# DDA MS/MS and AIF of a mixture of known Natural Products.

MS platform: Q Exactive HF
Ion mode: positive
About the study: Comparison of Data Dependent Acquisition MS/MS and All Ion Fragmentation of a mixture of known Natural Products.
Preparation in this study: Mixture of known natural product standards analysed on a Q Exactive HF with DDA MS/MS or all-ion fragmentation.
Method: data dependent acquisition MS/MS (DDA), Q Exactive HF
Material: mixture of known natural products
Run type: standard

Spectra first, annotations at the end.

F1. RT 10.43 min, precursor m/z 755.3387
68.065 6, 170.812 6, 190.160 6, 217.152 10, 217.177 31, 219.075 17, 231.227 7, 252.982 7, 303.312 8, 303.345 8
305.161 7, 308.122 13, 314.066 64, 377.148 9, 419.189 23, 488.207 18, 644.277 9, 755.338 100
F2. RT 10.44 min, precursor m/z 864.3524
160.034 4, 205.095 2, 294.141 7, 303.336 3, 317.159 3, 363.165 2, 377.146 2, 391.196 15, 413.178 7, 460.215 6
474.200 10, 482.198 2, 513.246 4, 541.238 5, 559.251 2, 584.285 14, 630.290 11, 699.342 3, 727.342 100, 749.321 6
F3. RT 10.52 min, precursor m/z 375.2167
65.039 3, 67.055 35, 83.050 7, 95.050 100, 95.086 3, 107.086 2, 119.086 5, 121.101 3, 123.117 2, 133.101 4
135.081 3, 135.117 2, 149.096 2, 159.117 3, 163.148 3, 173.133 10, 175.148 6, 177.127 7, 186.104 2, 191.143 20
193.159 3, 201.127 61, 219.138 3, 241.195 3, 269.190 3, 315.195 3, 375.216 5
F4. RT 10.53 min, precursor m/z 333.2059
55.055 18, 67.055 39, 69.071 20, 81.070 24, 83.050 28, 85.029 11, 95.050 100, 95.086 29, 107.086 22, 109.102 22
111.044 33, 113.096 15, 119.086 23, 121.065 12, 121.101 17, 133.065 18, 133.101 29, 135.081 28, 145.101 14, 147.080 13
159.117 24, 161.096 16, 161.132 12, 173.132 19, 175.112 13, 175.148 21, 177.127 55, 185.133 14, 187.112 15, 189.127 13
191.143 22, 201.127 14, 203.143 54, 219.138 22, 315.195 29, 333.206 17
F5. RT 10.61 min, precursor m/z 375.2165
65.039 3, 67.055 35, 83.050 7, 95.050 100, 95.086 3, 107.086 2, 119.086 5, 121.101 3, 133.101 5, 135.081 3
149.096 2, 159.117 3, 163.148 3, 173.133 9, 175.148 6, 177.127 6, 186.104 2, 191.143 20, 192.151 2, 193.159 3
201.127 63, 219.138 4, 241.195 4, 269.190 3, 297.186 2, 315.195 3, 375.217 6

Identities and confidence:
F1 (755.3387): No annotation.
F2 (864.3524): Not annotated.
F3 (375.2167): The ion is C22H31O5+.
F4 (333.2059): Assigned ions: 203.143 C14H19O+, 177.127 C12H17O+, 95.050 C6H7O+, 67.055 C5H7+. The ion is C20H29O4+.
Structure candidates, most likely first: C=CC1(C)CC(=O)C2(O)C(C)(O1)C(O)C=C1C(C)(C)CCC(O)C12C as [M+H-H2O]+: 0.30 | Desacetylcolforsin, C=CC1(C)CC(=O)C2(O)C(C)(O1)C(O)C(O)C1C(C)(C)CCC(O)C12C as [M+H-2H2O]+: 0.07 | other: 0.63
F5 (375.2165): The ion is C22H31O5+.
